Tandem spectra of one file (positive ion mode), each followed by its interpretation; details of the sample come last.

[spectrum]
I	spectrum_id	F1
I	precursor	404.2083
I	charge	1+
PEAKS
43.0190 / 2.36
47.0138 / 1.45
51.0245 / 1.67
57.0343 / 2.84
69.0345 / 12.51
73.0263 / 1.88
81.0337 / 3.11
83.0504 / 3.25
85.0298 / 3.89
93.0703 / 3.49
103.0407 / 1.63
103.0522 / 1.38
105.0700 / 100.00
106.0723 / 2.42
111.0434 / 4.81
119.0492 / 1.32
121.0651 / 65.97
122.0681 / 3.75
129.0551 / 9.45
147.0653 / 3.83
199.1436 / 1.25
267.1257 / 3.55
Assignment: Likely formula C22H26O6 ([M+NH4]+, ion C22H30NO6+). Retention time: 296 s.
Candidates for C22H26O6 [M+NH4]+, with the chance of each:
Cc1ccc(C2OC3COC(c4ccc(C)cc4)OC3C(C(O)CO)O2)cc1, p=0.29
Cc1ccc(C2OCC(C(O)C(O)C3COC(c4ccc(C)cc4)O3)O2)cc1, p=0.09
Cc1ccccc1C1OC2COC(c3ccccc3C)OC2C(C(O)CO)O1, p=0.04
Cc1ccc(C2OCC(C3OC(c4ccc(C)cc4)OC3C(O)CO)O2)cc1, p=0.03
none of these, p=0.55

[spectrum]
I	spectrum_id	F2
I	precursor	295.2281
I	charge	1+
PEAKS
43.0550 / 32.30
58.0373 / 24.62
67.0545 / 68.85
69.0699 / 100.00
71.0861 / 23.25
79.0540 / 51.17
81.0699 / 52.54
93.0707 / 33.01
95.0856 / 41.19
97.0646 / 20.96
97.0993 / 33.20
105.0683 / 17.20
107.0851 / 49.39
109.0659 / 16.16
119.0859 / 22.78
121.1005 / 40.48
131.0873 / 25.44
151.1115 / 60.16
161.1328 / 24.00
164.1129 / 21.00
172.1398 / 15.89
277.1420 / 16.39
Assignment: Likely formula C18H30O3 ([M+H]+, ion C18H31O3+). Retention time: 299 s.

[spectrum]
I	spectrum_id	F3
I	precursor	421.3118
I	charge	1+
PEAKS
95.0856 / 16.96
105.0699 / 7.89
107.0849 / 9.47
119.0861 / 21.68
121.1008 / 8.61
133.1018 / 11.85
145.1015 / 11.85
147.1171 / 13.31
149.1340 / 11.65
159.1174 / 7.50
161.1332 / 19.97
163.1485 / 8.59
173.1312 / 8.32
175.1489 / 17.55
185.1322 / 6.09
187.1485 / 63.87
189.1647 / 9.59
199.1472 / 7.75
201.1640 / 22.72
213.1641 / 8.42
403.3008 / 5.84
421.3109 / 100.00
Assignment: Composition C29H41O2+; not identified further. Retention time: 312 s.

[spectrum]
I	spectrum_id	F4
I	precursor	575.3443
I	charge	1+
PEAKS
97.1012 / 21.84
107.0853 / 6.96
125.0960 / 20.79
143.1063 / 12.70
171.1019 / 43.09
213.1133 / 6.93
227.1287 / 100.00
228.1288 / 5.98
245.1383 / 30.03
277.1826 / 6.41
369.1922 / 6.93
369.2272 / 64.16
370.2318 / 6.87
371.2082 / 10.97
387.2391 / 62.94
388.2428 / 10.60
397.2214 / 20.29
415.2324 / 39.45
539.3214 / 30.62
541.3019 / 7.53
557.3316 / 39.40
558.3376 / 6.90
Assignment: Likely formula C29H50O11 ([M+H]+, ion C29H51O11+). Likely class: Glycerolipids. Retention time: 316 s.

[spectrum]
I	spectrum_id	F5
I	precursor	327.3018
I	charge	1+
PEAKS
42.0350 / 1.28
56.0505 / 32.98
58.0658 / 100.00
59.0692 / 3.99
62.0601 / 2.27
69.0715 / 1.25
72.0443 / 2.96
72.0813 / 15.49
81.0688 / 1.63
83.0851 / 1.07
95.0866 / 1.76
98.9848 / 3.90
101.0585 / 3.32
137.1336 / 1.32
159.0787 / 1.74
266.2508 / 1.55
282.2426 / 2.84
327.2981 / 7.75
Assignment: Composition C19H39N2O2+; not identified further. Retention time: 317 s.

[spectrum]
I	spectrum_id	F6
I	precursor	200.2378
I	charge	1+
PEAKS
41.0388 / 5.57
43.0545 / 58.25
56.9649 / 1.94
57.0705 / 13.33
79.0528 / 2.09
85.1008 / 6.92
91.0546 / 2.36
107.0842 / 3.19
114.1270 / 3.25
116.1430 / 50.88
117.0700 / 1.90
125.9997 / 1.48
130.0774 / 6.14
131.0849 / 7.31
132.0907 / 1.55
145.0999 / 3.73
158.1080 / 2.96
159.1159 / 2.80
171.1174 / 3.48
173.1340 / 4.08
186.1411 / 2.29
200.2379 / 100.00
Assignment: Composition C13H30N+; not identified further. Likely class: Organonitrogen compounds. Retention time: 320 s.

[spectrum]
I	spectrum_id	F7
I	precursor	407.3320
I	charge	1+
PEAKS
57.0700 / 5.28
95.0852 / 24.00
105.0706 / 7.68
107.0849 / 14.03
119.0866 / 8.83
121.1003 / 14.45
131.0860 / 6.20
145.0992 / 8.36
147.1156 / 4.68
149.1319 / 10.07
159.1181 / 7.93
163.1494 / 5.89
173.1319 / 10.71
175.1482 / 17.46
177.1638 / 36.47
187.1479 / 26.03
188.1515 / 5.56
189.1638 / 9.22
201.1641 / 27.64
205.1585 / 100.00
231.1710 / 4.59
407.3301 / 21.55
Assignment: Composition C29H43O+; not identified further. Retention time: 322 s.

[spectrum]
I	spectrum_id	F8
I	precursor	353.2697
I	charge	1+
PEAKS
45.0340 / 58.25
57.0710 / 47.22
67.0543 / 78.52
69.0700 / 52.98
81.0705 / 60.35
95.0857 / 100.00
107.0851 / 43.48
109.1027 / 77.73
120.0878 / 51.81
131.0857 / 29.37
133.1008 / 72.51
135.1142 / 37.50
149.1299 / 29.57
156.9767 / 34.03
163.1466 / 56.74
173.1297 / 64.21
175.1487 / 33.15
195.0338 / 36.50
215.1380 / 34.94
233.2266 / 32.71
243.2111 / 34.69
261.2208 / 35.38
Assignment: Composition C21H37O4+; not identified further. Retention time: 350 s.

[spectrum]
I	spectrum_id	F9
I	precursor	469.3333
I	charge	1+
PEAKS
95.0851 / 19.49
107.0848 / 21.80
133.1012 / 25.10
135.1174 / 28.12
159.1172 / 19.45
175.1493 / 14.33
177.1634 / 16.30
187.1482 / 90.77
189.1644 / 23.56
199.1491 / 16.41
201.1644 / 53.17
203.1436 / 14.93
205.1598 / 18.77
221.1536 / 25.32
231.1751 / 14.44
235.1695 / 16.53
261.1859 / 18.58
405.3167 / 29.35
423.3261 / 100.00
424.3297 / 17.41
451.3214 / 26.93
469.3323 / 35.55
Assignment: Composition C30H45O4+; not identified further. Likely class: Prenol lipids. Retention time: 355 s.

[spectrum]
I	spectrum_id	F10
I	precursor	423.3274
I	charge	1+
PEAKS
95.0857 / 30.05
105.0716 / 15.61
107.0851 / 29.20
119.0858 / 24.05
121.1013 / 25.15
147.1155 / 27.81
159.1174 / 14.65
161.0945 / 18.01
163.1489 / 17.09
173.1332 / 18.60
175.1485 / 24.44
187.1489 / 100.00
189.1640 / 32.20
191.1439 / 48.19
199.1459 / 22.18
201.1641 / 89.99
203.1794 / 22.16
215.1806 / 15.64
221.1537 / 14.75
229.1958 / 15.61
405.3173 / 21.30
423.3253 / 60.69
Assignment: Composition C29H43O2+; not identified further. Retention time: 356 s.

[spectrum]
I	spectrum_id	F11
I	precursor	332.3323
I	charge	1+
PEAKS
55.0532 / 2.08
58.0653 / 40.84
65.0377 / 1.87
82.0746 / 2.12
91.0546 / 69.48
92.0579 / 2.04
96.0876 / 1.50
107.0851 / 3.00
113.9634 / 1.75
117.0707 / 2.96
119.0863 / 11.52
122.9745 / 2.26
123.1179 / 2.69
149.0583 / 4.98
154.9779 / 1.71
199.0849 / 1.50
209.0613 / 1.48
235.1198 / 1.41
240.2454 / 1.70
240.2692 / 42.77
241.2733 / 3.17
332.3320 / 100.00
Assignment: Benzyl-dimethyl-tetradecylammonium, CCCCCCCCCCCCCC[N+](C)(C)Cc1ccccc1 or a close isomer (C23H42N, [M]+). Likely class: Benzene and substituted derivatives. Retention time: 357 s.
Candidates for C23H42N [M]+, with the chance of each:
Benzyl-dimethyl-tetradecylammonium, CCCCCCCCCCCCCC[N+](C)(C)Cc1ccccc1, p=0.94
none of these, p=0.06

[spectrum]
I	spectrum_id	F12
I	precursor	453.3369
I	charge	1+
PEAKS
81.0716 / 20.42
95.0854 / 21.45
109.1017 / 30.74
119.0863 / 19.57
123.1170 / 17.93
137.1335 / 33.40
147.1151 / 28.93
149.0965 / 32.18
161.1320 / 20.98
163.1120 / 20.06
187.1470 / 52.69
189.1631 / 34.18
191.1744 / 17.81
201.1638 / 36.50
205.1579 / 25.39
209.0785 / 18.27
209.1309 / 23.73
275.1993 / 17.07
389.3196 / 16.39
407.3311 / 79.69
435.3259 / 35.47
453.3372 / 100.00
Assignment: Composition C30H45O3+; not identified further. Likely class: Prenol lipids. Retention time: 375 s.

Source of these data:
Run type: pooled QC
Method: positive ESI, C18, iterative data-dependent MS/MS, collision energy 20 eV
Dataset: Apple Fruit Methanolic Extraction of Metabolites - Data Dependent LC-MSMS
Keywords: apple, methanol, fruit, food, metabolomics
